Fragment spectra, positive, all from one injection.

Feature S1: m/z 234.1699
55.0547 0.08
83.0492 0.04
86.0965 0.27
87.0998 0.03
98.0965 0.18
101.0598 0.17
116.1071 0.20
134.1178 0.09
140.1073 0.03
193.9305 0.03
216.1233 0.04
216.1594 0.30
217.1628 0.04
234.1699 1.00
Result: C11H24NO4+; most likely C11H23NO4 as [M+H]+. No structure assigned. Confidence 0.96. Retention 21 s.
Chance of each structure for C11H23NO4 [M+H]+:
0.11 CC(O)CN(CCCCC(=O)O)CC(C)O (in silico)
0.89 something else
Annotated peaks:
55.0547 C4H7+
83.0492 C5H7O+
86.0965 C5H12N+
98.0965 C6H12N+
101.0598 C5H9O2+
116.1071 C6H14NO+
134.1178 C6H16NO2+
140.1073 C8H14NO+
216.1594 C11H22NO3+
234.1699 C11H24NO4+ precursor

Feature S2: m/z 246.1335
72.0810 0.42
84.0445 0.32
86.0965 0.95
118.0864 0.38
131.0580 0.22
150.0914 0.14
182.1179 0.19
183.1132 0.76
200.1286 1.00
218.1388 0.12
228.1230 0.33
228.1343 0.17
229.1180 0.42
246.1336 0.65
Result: Ion formula C11H20NO5+; adduct and structure open. Class: Carboxylic acids and derivatives. Confidence 0.95. Retention 23 s.
Annotated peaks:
72.0810 C4H10N+
84.0445 C4H6NO+
86.0965 C5H12N+
118.0864 C5H12NO2+
150.0914 C9H12NO+
182.1179 C10H16NO2+
200.1286 C10H18NO3+
218.1388 C10H20NO4+
228.1230 C11H18NO4+
246.1336 C11H20NO5+ precursor

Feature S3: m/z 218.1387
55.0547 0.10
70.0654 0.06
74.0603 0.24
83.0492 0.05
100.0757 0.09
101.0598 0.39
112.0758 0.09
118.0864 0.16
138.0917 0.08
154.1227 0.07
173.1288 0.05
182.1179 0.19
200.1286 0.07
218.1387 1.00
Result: Ion formula C10H20NO4+; adduct and structure open. Confidence 1.00. Retention 23 s.
Annotated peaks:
55.0547 C4H7+
70.0654 C4H8N+
74.0603 C3H8NO+
83.0492 C5H7O+
100.0757 C5H10NO+
101.0598 C5H9O2+
112.0758 C6H10NO+
118.0864 C5H12NO2+
138.0917 C8H12NO+
154.1227 C9H16NO+
182.1179 C10H16NO2+
200.1286 C10H18NO3+
218.1387 C10H20NO4+ precursor

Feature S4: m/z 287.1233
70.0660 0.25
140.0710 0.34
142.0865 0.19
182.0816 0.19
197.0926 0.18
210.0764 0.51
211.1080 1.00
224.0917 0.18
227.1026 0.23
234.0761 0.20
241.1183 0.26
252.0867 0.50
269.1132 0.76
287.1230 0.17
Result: Ion formula C12H19N2O6+; adduct and structure open. Class: Carboxylic acids and derivatives. Confidence 0.98. Retention 23 s.
Annotated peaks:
70.0660 C4H8N+
140.0710 C7H10NO2+
142.0865 C7H12NO2+
182.0816 C9H12NO3+
197.0926 C9H13N2O3+
210.0764 C10H12NO4+
211.1080 C10H15N2O3+
224.0917 C11H14NO4+
227.1026 C10H15N2O4+
234.0761 C12H12NO4+
241.1183 C11H17N2O4+
252.0867 C12H14NO5+
269.1132 C12H17N2O5+
287.1230 C12H19N2O6+ precursor

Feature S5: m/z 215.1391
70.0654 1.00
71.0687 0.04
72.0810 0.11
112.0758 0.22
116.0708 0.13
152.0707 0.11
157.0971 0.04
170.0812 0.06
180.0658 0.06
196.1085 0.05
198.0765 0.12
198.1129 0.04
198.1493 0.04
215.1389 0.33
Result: C10H19N2O3+; most likely C10H18N2O3 as [M+H]+. No structure assigned. Class: Carboxylic acids and derivatives. Confidence 0.94. Retention 23 s.
Chance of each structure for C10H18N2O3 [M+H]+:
0.15 H-Pro-Val-OH, CC(C)C(NC(=O)C1CCCN1)C(=O)O
0.85 something else
Annotated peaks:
70.0654 C4H8N+
72.0810 C4H10N+
112.0758 C6H10NO+
116.0708 C5H10NO2+
152.0707 C8H10NO2+
157.0971 C7H13N2O2+
170.0812 C8H12NO3+
198.1129 C10H16NO3+
215.1389 C10H19N2O3+ precursor

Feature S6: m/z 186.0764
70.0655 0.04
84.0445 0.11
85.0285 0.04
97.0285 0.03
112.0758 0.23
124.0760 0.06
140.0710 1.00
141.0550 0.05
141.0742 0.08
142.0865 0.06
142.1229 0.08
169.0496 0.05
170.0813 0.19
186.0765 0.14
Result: Ion formula C8H12NO4+; adduct and structure open. Confidence 1.00. Retention 25 s.
Annotated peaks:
84.0445 C4H6NO+
112.0758 C6H10NO+
124.0760 C7H10NO+
140.0710 C7H10NO2+
141.0550 C7H9O3+
142.0865 C7H12NO2+
169.0496 C8H9O4+
186.0765 C8H12NO4+ precursor

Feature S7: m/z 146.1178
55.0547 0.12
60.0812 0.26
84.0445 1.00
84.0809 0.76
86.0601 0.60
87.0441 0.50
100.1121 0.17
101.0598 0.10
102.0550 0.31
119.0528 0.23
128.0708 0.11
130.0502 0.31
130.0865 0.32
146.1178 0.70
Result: Ion formula C7H16NO2+; adduct and structure open. Confidence 0.99. Retention 27 s.
Annotated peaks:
55.0547 C4H7+
60.0812 C3H10N+
84.0445 C4H6NO+
84.0809 C5H10N+
86.0601 C4H8NO+
87.0441 C4H7O2+
100.1121 C6H14N+
101.0598 C5H9O2+
102.0550 C4H8NO2+
130.0865 C6H12NO2+
146.1178 C7H16NO2+ precursor

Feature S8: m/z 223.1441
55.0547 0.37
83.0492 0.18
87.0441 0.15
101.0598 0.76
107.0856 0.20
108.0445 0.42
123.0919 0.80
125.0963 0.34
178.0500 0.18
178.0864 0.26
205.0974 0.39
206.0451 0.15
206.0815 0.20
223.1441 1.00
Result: Ion formula C12H19N2O2+; adduct and structure open. Confidence 0.96. Retention 28 s.
Annotated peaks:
55.0547 C4H7+
83.0492 C5H7O+
87.0441 C4H7O2+
101.0598 C5H9O2+
107.0856 C8H11+
108.0445 C6H6NO+
123.0919 C7H11N2+
125.0963 C8H13O+
178.0864 C10H12NO2+
223.1441 C12H19N2O2+ precursor

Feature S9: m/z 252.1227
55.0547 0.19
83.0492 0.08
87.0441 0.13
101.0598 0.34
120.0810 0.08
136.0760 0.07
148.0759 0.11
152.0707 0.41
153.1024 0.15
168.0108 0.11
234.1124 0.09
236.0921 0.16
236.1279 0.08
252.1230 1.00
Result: Ion formula C13H18NO4+; adduct and structure open. Confidence 0.99. Retention 29 s.
Annotated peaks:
55.0547 C4H7+
83.0492 C5H7O+
87.0441 C4H7O2+
101.0598 C5H9O2+
120.0810 C8H10N+
136.0760 C8H10NO+
148.0759 C9H10NO+
152.0707 C8H10NO2+
234.1124 C13H16NO3+
236.0921 C12H14NO4+
252.1230 C13H18NO4+ precursor

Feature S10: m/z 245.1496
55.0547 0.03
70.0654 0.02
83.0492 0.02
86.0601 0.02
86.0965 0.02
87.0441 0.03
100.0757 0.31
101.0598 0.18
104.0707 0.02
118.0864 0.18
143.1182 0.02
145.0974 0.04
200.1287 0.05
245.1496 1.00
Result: Ion formula C11H21N2O4+; adduct and structure open. Class: Carboxylic acids and derivatives. Confidence 1.00. Retention 30 s.
Annotated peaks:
55.0547 C4H7+
70.0654 C4H8N+
83.0492 C5H7O+
86.0601 C4H8NO+
86.0965 C5H12N+
87.0441 C4H7O2+
100.0757 C5H10NO+
101.0598 C5H9O2+
104.0707 C4H10NO2+
118.0864 C5H12NO2+
143.1182 C7H15N2O+
145.0974 C6H13N2O2+
200.1287 C10H18NO3+
245.1496 C11H21N2O4+ precursor

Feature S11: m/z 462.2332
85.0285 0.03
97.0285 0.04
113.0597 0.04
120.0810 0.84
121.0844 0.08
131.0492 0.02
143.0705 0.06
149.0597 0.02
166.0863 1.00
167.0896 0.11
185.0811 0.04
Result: Level 4: C21H36NO10+. Retention 32 s.
Annotated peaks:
143.0705 C7H11O3+
166.0863 C9H12NO2+

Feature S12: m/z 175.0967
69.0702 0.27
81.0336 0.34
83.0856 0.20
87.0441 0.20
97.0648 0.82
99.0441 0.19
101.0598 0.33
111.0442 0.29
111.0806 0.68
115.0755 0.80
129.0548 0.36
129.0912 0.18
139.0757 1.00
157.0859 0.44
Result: C8H15O4+; most likely C8H14O4 as [M+H]+. No structure assigned. Confidence 0.84. Retention 32 s.
Annotated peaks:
69.0702 C5H9+
81.0336 C5H5O+
83.0856 C6H11+
87.0441 C4H7O2+
97.0648 C6H9O+
99.0441 C5H7O2+
101.0598 C5H9O2+
111.0442 C6H7O2+
111.0806 C7H11O+
115.0755 C6H11O2+
129.0548 C6H9O3+
129.0912 C7H13O2+
139.0757 C8H11O2+
157.0859 C8H13O3+

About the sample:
Sample origin: Homo sapiens
Acquired on: Q Exactive
Study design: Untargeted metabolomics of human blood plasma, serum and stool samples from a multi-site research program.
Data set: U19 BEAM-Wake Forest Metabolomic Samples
